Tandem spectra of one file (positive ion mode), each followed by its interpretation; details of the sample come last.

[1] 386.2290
70.066 28 C4H8N+
72.081 14 C4H10N+
84.045 5 C4H6NO+
84.081 9 C5H10N+
86.097 9 C5H12N+
95.060 7 C5H7N2+
110.072 38 C5H8N3+
112.087 6 C5H10N3+
129.103 6 C6H13N2O+
143.118 4 C7H15N2O+
156.077 17 C6H10N3O2+
173.129 4 C8H17N2O2+
192.066 5 C10H10NO3+
217.119 4 C9H17N2O4+
229.155 10 C11H21N2O3+
340.225 18 C17H30N3O4+ (loss of CH2O2)
341.227 5
386.229 100 precursor
Ion formula probably C18H32N3O6+. (p = 0.74). Elutes at 107 s.

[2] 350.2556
70.065 4 C4H8N+
72.081 4 C4H10N+
84.081 5 C5H10N+
86.071 13 C3H8N3+
86.097 5 C5H12N+
112.087 12 C5H10N3+
129.103 3 C6H13N2O+
138.053 2 C5H6N4O+•
180.102 2 C10H14NO2+
222.149 11 C13H20NO2+
253.153 3 C11H19N5O2+•
265.192 7 C15H25N2O2+ (loss of C3H7N3)
291.207 17 C17H27N2O2+ (loss of CH5N3)
292.211 3
308.234 23 C17H30N3O2+ (loss of CH2N2)
309.237 3
333.229 4 C18H29N4O2+ (loss of NH3)
350.255 100 precursor
C18H32N5O2+; most likely C18H31N5O2 as [M+H]+. No structure assigned. (p = 0.91). Elutes at 113 s.
Chance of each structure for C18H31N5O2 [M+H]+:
  N=C(N)N1CCN(CCCCN2C(=O)CC3(CCCC3)CC2=O)CC1 (in silico) 0.19
  not listed 0.81

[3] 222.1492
57.070 13 C4H9+
71.086 10 C5H11+
84.081 8 C5H10N+
105.070 9 C8H9+
121.065 7 C8H9O+
126.022 46
144.081 13 C10H10N+ (loss of C3H10O2)
148.076 65 C9H10NO+ (loss of C4H10O)
149.060 29 C9H9O2+ (loss of C4H11N)
150.092 21 C9H12NO+ (loss of C4H8O)
155.975 9
163.123 17
166.087 100 C9H12NO2+ (loss of C4H8)
167.090 12
176.071 10
180.102 10 C10H14NO2+ (loss of C3H6)
200.974 8
222.149 26 precursor
Ion formula C13H20NO2+; adduct and structure open. (p = 1.00). Elutes at 130 s.

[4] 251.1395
70.066 4 C4H8N+
84.081 5 C5H10N+
86.060 100 C4H8NO+
86.097 12 C5H12N+
87.044 8 C4H7O2+
88.112 3
104.071 29 C4H10NO2+
107.049 35 C7H7O+
116.071 15 C5H10NO2+
120.081 99 C8H10N+
121.065 5 C8H9O+
121.084 7
129.103 7 C6H13N2O+
137.024 11 C7H5O3+
165.055 4
192.103 3
206.155 8
251.139 6 precursor
C13H19N2O3+; most likely C13H18N2O3 as [M+H]+. No structure assigned. Class: Carboxylic acids and derivatives. (p = 0.96). Elutes at 131 s.

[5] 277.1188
70.065 14 C4H8N+
72.081 12 C4H10N+
84.045 22 C4H6NO+
84.081 9 C5H10N+
86.097 21 C5H12N+
120.081 100 C8H10N+
121.084 9
129.103 6 C6H13N2O+
159.092 6 C10H11N2+
160.076 79 C10H10NO+
161.079 10
170.060 7 C11H8NO+
186.092 11 C12H12NO+ (loss of C2H5NO3)
207.102 6 C12H15O3+ (loss of C2H2N2O)
231.113 42 C13H15N2O2+ (loss of CH2O2)
232.116 6
259.108 37 C14H15N2O3+ (loss of H2O)
277.118 15 precursor
C14H17N2O4+; most likely C14H16N2O4 as [M+H]+. No structure assigned. Class: Carboxylic acids and derivatives. (p = 0.84). Elutes at 132 s.
Chance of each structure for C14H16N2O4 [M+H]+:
  3-(5-benzyl-3,6-dioxopiperazin-2-yl)propanoic acid, O=C(O)CCC1NC(=O)C(Cc2ccccc2)NC1=O 0.17
  not listed 0.83

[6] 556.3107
70.066 100 C4H8N+
72.081 27 C4H10N+
84.045 7 C4H6NO+
84.081 25 C5H10N+
86.097 42 C5H12N+
102.055 8 C4H8NO2+
120.081 8 C8H10N+
129.103 22 C6H13N2O+
133.062 7 C4H9N2O3+
136.076 7 C8H10NO+
200.140 35 C9H18N3O2+
213.087 10 C9H13N2O4+
228.135 25 C10H18N3O3+
229.155 11 C11H21N2O3+
230.114 80 C9H16N3O4+
231.117 9
244.130 6 C10H18N3O4+
327.203 9
C24H42N7O8+; most likely C24H41N7O8 as [M+H]+. No structure assigned. (p = 0.94). Elutes at 133 s.
Chance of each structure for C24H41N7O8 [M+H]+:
  CCC(C)C(NC(=O)C(N)CC(N)=O)C(=O)NC(C(=O)N1CCCC1C(=O)NC(CC(N)=O)C(=O)O)C(C)C (in silico) 0.12
  CC(C)CC(NC(=O)C(N)CC(N)=O)C(=O)NC(C(=O)N1CCCC1C(=O)NC(CC(N)=O)C(=O)O)C(C)C (in silico) 0.03
  not listed 0.85

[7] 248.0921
56.050 5 C3H6N+
70.066 7 C4H8N+
74.060 6 C3H8NO+
86.097 15
96.044 8 C5H6NO+
104.053 8
107.049 22 C7H7O+
146.118 12
174.092 9 C11H12NO+ (loss of C2H2O3)
202.087 100 C12H12NO2+ (loss of CH2O2)
203.090 13
248.092 11 precursor
Ion formula probably C13H14NO4+. (p = 0.78). Elutes at 133 s.

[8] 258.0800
70.066 4 C4H8N+
72.081 4
84.081 4 C5H10N+
86.097 22 C5H12N+
105.070 64 C8H9+
106.073 6
108.012 4
120.081 3
121.065 6 C8H9O+
126.022 100 C2H8NO3S+
133.065 5 C9H9O+
144.102 22 C7H14NO2+
184.053 56
185.056 6
186.050 10
202.064 9
212.129 27
258.078 4 precursor
C11H16NO4S+; most likely C11H15NO4S as [M+H]+. No structure assigned. (p = 0.91). Elutes at 136 s.
Chance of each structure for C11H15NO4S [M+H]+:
  O=C(CCc1ccccc1)NCCS(=O)(=O)O (in silico) 0.09
  not listed 0.91

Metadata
Species: Homo sapiens
Instrument: Q Exactive
Preparation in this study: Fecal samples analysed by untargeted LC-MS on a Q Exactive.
Clinical group: inflammatory bowel disease
Material: feces
Data set: IBD Stool Samples Metabolomics
Accession: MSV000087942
